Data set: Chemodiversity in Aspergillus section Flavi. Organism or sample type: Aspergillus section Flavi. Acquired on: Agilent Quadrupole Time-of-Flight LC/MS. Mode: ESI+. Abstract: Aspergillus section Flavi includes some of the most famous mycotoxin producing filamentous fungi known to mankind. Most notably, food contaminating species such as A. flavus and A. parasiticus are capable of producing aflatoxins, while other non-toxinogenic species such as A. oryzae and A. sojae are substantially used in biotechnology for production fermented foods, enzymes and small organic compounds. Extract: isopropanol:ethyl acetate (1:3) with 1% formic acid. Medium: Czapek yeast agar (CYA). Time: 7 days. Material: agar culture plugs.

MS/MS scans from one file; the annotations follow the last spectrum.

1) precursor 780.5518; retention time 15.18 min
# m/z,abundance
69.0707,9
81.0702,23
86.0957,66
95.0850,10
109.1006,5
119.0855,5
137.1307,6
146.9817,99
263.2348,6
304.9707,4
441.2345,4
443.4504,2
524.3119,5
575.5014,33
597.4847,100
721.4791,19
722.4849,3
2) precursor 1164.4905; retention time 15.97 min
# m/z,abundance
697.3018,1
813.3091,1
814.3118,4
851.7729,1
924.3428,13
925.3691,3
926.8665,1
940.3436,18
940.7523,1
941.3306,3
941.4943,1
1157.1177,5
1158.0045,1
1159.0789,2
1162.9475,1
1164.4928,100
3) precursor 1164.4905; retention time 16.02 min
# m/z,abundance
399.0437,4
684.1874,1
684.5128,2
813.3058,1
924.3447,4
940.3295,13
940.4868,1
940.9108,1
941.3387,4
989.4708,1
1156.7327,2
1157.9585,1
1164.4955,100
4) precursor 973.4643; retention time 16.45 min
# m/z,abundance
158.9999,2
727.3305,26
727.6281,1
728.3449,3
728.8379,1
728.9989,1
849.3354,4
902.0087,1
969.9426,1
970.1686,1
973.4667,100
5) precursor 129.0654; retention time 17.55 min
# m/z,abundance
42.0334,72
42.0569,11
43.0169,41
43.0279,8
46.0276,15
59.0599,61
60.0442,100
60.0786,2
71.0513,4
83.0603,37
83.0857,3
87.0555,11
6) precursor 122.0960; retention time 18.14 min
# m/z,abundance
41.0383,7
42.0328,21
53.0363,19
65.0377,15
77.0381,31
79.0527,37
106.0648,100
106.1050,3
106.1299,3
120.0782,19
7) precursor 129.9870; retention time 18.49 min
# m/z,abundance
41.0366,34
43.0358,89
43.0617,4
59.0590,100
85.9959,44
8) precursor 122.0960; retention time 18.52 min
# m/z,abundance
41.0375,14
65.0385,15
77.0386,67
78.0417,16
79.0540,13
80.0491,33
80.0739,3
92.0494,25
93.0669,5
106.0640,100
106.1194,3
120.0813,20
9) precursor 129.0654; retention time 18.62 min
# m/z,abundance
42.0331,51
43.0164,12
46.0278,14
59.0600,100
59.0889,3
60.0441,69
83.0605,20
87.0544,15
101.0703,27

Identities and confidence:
1 (780.5518): Ion C42H80NNaO8P+, likely [M+Na]+ of C42H80NO8P; structure open.
Peak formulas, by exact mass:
- m/z 69.0707 C5H9+
- m/z 81.0702 C6H9+
- m/z 86.0957 C5H12N+
- m/z 95.0850 C7H11+
- m/z 109.1006 C8H13+
- m/z 119.0855 C9H11+
- m/z 146.9817 C2H5NaO4P+
- m/z 524.3119 C26H48NNaO6P+
- m/z 721.4791 C39H71NaO8P+ (loss of C3H9N)
2 (1164.4905): No confident match or formula.
3 (1164.4905): No confident match or formula.
4 (973.4643): No annotation.
5 (129.0654): The ion is C5H9N2O2+. Confidence 1.00.
Peak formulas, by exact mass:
- m/z 42.0334 C2H4N+ (loss of C3H5NO2)
- m/z 43.0169 C2H3O+ (loss of C3H6N2O)
- m/z 59.0599 C2H7N2+ (loss of C3H2O2)
- m/z 60.0442 C2H6NO+ (loss of C3H3NO)
- m/z 83.0603 C4H7N2+ (loss of CH2O2)
- m/z 87.0555 C3H7N2O+ (loss of C2H2O)
6 (122.0960): Ion C8H12N+, likely [M+H]+ of C8H11N; structure open. Class: Pyridines and derivatives.
Structure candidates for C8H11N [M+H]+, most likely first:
- 2,4,6-Trimethylpyridine, Cc1cc(C)nc(C)c1, p=0.28
- 2,3,6-trimethylpyridine, Cc1ccc(C)c(C)n1, p=0.06
- 2,3,5-Trimethylpyridine, Cc1cnc(C)c(C)c1, p=0.04
- something else, p=0.62
Peak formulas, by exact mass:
- m/z 41.0383 C3H5+ (loss of C5H7N)
- m/z 42.0328 C2H4N+ (loss of C6H8)
- m/z 65.0377 C5H5+ (loss of C3H7N)
- m/z 77.0381 C6H5+ (loss of C2H7N)
- m/z 106.0648 C7H8N+ (loss of CH4)
7 (129.9870): Unassigned.
8 (122.0960): Ion C8H12N+, likely [M+H]+ of C8H11N; structure open.
Structure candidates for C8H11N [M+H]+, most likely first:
- 2,4,6-Trimethylpyridine, Cc1cc(C)nc(C)c1, p=0.28
- 2,3,6-trimethylpyridine, Cc1ccc(C)c(C)n1, p=0.06
- 2,3,5-Trimethylpyridine, Cc1cnc(C)c(C)c1, p=0.04
- something else, p=0.62
Peak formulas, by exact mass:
- m/z 41.0375 C3H5+ (loss of C5H7N)
- m/z 65.0385 C5H5+ (loss of C3H7N)
- m/z 77.0386 C6H5+ (loss of C2H7N)
- m/z 79.0540 C6H7+ (loss of C2H5N)
- m/z 80.0491 C5H6N+ (loss of C3H6)
- m/z 92.0494 C6H6N+ (loss of C2H6)
- m/z 106.0640 C7H8N+ (loss of CH4)
9 (129.0654): The ion is C5H9N2O2+.
Peak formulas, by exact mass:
- m/z 42.0331 C2H4N+ (loss of C3H5NO2)
- m/z 46.0278 CH4NO+ (loss of C4H5NO)
- m/z 59.0600 C2H7N2+ (loss of C3H2O2)
- m/z 60.0441 C2H6NO+ (loss of C3H3NO)
- m/z 83.0605 C4H7N2+ (loss of CH2O2)
- m/z 87.0544 C3H7N2O+ (loss of C2H2O)
- m/z 101.0703 C4H9N2O+ (loss of CO)
